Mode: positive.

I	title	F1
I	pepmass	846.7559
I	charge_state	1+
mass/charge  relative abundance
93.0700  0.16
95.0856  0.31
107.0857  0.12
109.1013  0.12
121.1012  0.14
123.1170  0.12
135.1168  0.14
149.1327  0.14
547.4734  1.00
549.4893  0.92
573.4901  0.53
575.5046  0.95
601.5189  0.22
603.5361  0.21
Lipid: TG 50:3 (C53H96O6, [M+NH4]+). It comes off at 14.5 min. Collision energy 35.
Fragment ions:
- 603.5361: C39H71O4+
- 601.5189: C39H69O4+
- 575.5046: C37H67O4+
- 573.4901: C37H65O4+
- 549.4893: C35H65O4+
- 547.4734: C35H63O4+
- 149.1327: C11H17+
- 123.1170: C9H15+
- 109.1013: C8H13+
- 107.0857: C8H11+
- 95.0856: C7H11+
- 93.0700: C7H9+

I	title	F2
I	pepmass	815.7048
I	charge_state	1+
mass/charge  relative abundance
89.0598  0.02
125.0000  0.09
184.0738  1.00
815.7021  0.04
sphingomyelin; SM 42:1;O2; C47H95N2O6P; [M+H]+. It comes off at 14.5 min. Collision energy 35.
Fragment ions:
- 815.7021: C47H96N2O6P+ (precursor)
- 184.0738: C5H15NO4P+
- 125.0000: C2H6O4P+

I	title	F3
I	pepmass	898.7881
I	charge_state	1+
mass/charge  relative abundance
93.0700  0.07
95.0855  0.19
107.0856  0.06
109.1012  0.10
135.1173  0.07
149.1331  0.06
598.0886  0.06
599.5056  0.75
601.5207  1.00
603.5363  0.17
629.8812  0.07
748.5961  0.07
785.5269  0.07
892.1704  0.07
C57H104NO6+; most likely C57H100O6 as [M+NH4]+. No structure assigned. Class: Glycerolipids. It comes off at 14.5 min. Collision energy 35.
Fragment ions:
- 603.5363: C39H71O4+
- 601.5207: C39H69O4+
- 599.5056: C39H67O4+
- 149.1331: C11H17+
- 109.1012: C8H13+
- 107.0856: C8H11+
- 95.0855: C7H11+
- 93.0700: C7H9+

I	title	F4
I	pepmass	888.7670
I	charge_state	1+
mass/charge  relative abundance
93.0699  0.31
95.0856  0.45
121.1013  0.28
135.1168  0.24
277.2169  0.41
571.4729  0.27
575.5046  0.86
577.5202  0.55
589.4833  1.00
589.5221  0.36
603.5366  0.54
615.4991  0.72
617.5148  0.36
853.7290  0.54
C55H102NO7+; most likely C55H98O7 as [M+NH4]+. No structure assigned. Class: Glycerolipids. It comes off at 14.5 min. Collision energy 35.
Fragment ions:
- 853.7290: C55H97O6+ (H2O + NH3 lost)
- 617.5148: C39H69O5+
- 615.4991: C39H67O5+
- 603.5366: C39H71O4+
- 589.5221: C38H69O4+
- 589.4833: C37H65O5+
- 577.5202: C37H69O4+
- 575.5046: C37H67O4+
- 571.4729: C37H63O4+
- 277.2169: C18H29O2+
- 95.0856: C7H11+
- 93.0699: C7H9+

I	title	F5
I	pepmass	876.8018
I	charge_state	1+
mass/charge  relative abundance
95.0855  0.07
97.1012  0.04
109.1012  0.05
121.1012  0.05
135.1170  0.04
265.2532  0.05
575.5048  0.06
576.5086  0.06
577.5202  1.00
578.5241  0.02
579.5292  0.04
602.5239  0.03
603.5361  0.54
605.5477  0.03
Level 3: TG 52:2 | C55H102O6 | [M+NH4]+. It comes off at 14.5 min. Collision energy 35.
Fragment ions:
- 603.5361: C39H71O4+
- 577.5202: C37H69O4+
- 575.5048: C37H67O4+
- 265.2532: C18H33O+
- 109.1012: C8H13+
- 95.0855: C7H11+

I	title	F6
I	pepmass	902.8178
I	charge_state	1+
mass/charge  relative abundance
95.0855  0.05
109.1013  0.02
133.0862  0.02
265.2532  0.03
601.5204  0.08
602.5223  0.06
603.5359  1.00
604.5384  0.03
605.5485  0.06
Level 3: TG 54:3 | C57H104O6 | [M+NH4]+. Only the total of carbons and double bonds is known. It comes off at 14.5 min. Collision energy 35.
Fragment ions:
- 605.5485: C39H73O4+
- 603.5359: C39H71O4+
- 601.5204: C39H69O4+
- 95.0855: C7H11+

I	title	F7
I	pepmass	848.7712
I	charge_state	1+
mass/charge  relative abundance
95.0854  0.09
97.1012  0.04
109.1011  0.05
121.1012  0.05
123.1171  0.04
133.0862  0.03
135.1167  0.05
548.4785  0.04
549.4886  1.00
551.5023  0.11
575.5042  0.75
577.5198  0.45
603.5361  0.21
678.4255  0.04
triacylglycerol; TG 50:2; C53H98O6; [M+NH4]+. It comes off at 14.5 min. Collision energy 35.
Fragment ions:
- 603.5361: C39H71O4+
- 577.5198: C37H69O4+
- 575.5042: C37H67O4+
- 551.5023: C35H67O4+
- 549.4886: C35H65O4+
- 109.1011: C8H13+
- 95.0854: C7H11+

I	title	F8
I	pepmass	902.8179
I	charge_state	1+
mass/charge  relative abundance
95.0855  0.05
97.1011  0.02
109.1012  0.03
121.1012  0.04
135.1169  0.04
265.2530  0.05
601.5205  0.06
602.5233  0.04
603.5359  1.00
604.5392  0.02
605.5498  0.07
[M+NH4]+ of TG 54:3, C57H104O6 (rule-based lipid annotation). It comes off at 14.5 min. Collision energy 35.
Fragment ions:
- 605.5498: C39H73O4+
- 603.5359: C39H71O4+
- 601.5205: C39H69O4+
- 265.2530: C18H33O+
- 95.0855: C7H11+

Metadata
Source: Homo sapiens
Acquired on: Obitrap ID-X Tribrid
Study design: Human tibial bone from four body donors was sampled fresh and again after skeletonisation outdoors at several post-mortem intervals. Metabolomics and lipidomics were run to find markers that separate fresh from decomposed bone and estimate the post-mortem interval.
Sample metadata: time: 2-10 days (fresh, pre-placement); material: tibial bone; method: reversed-phase C18, positive ESI, lipidomics; clinical group: deceased body donor; decomposition stage: Fresh
Data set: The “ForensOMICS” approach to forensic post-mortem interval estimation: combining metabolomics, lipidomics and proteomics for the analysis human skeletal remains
